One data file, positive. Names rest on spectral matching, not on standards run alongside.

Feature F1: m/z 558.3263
347.257	45	C22H35O3+
329.246	100	C22H33O2+
311.238	17
255.210	84	C19H27+
253.196	7	C19H25+
175.148	9	C13H19+
173.133	13	C13H17+
161.132	17	C12H17+
159.117	12	C12H15+
149.133	7	C11H17+
147.117	16	C11H15+
145.101	12	C11H13+
133.102	11	C10H13+
121.101	15	C9H13+
119.086	10	C9H11+
109.102	10	C8H13+
107.086	10	C8H11+
105.070	9	C8H9+
95.086	10	C7H11+
93.070	13	C7H9+
91.062	12
81.070	9	C6H9+
Interpretation: Ion C28H48NO10+, likely [M+NH4]+ of C28H44O10; structure open. Confidence 0.98. RT = 5.8 min

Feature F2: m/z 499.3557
482.329	45	C27H48NO4S+
464.319	86	C27H46NO3S+
446.308	74	C27H44NO2S+
400.321	23	C26H42NO2+
382.309	72	C26H40NO+
339.269	14	C24H35O+
321.257	26
213.164	8	C16H21+
161.133	8	C12H17+
159.117	9	C12H15+
147.117	9	C11H15+
145.101	8	C11H13+
133.101	6	C10H13+
119.086	8	C9H11+
108.048	100	C3H10NOS+
107.085	6	C8H11+
105.070	9	C8H9+
100.076	9	C5H10NO+
98.060	46	C5H8NO+
95.085	10	C7H11+
91.061	10
81.070	10	C6H9+
Interpretation: Composition C27H51N2O4S+; not identified further. Class: Steroids and steroid derivatives. Confidence 0.99. RT = 6.2 min

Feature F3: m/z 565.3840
529.361	64	C31H49N2O5+
511.353	79	C31H47N2O4+
494.326	46	C31H44NO4+
379.299	22
253.194	20	C19H25+
171.116	21	C13H15+
161.132	13	C12H17+
159.117	28	C12H15+
147.117	15	C11H15+
145.101	33	C11H13+
143.085	23	C11H11+
135.116	14	C10H15+
133.101	14	C10H13+
133.061	100	C4H9N2O3+
119.085	20	C9H11+
109.101	22	C8H13+
107.085	21	C8H11+
105.070	21	C8H9+
95.085	15	C7H11+
88.039	22	C3H6NO2+
87.055	50	C3H7N2O+
81.070	24	C6H9+
Interpretation: Ion C31H53N2O7+, likely [M+H]+ of C31H52N2O7; structure open. Class: Steroids and steroid derivatives. Confidence 1.00. RT = 6.2 min

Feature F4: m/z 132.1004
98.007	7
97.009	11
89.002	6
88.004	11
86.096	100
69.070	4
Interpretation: Unknown. RT = 6.7 min

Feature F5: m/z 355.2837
355.284	57	precursor
337.272	40
263.237	36	C18H31O+
245.226	23	C18H29+
149.132	12	C11H17+
123.117	12	C9H15+
121.101	23	C9H13+
119.086	13	C9H11+
109.101	36	C8H13+
107.085	21	C8H11+
97.101	21	C7H13+
95.085	68	C7H11+
93.070	28	C7H9+
91.054	16	C7H7+
83.085	49	C6H11+
81.070	100	C6H9+
79.054	20	C6H7+
69.070	74
67.054	67
57.070	13
57.034	22
55.054	55
Interpretation: C21H38O4, [M+H]+: MG 18:2 or an isomer (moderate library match). RT = 7.2 min

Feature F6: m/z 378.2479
259.154	28	C13H23O5+
185.081	79	C9H13O4+
157.013	9	C6H5O5+
155.088	6
129.018	100	C5H5O4+
92.945	6
68.997	8	C3HO2+
57.070	5	C4H9+ from *CCCC
55.968	5
Interpretation: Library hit: Tributyl citrate; C18H32O7; [M+NH4]+; C(CCC)OC(=O)CC(O)(CC(=O)OCCCC)C(=O)OCCCC. A positional isomer or stereoisomer could give the same spectrum. RT = 7.7 min

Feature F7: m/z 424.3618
372.442	7
239.148	100	C10H23O6+
177.113	7
162.076	27	C6H12NO4+
151.096	8	C6H15O4+
133.086	52
130.050	9
116.070	14
89.060	85
84.044	14
71.086	6	C5H11+
Interpretation: Composition C22H50NO6+; not identified further. Confidence 0.98. RT = 8.2 min

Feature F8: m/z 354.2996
309.243	37	C19H33O3+
308.898	6
277.216	100	C18H29O2+
259.206	8	C18H27O+
203.127	10
161.132	7	C12H17+
151.111	17	C10H15O+
109.101	5	C8H13+
107.085	10	C8H11+
105.070	9	C8H9+
103.075	6	C5H11O2+
95.085	8	C7H11+
95.049	11	C6H7O+
93.070	14	C7H9+
81.070	17	C6H9+
81.033	14	C5H5O+
79.054	12	C6H7+
69.070	13	C5H9+
67.054	18	C5H7+
55.054	10	C4H7+
55.018	5	C3H3O+
53.039	5	C4H5+
Interpretation: Composition C21H40NO3+; not identified further. Confidence 0.96. RT = 8.3 min

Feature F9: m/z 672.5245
459.279	24	C20H43O11+
223.931	7
177.112	17	C8H17O4+
168.847	7
133.086	65	C6H13O3+
114.112	6
89.060	100	C4H9O2+
87.044	9	C4H7O2+
85.053	6
81.097	6
Interpretation: Ion C34H74NO11+, likely [M+NH4]+ of C34H70O11; structure open. Confidence 0.91. RT = 8.8 min.
Structure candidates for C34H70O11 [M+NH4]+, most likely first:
0.28 CCCCCCCCCCCCCCOCCOCCOCCOCCOCCOCCOCCOCCOCCOCCO
0.05 CCCCCCCCCCCCC(C)OCCOCCOCCOCCOCCOCCOCCOCCOCCOCCO (in silico)
0.67 other

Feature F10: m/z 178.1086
178.109	91	precursor
161.082	74	C8H9N4+
151.098	11	C7H11N4+
137.082	100	C6H9N4+
136.087	47	C7H10N3+
135.066	8	C6H7N4+
124.087	14	C6H10N3+
122.071	16	C6H8N3+
121.064	13	C6H7N3+•
120.056	30	C6H6N3+
119.049	19
111.092	9	C6H11N2+
110.071	45	C5H8N3+
109.076	11	C6H9N2+
96.056	49	C4H6N3+
95.060	47	C5H7N2+
93.045	9	C5H5N2+
91.067	10
88.021	19
69.045	17	C3H5N2+
68.049	17	C4H6N+
59.061	18	C2H7N2+
Interpretation: Composition C8H12N5+; not identified further. Confidence 1.00. RT = 9.6 min

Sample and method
Sample origin: Mus musculus
Instrument: Q Exactive
Sample: extract: 70% methanol; genotype: Baat knockout; material: ileum
Project: BAAT knockout mouse metabolome
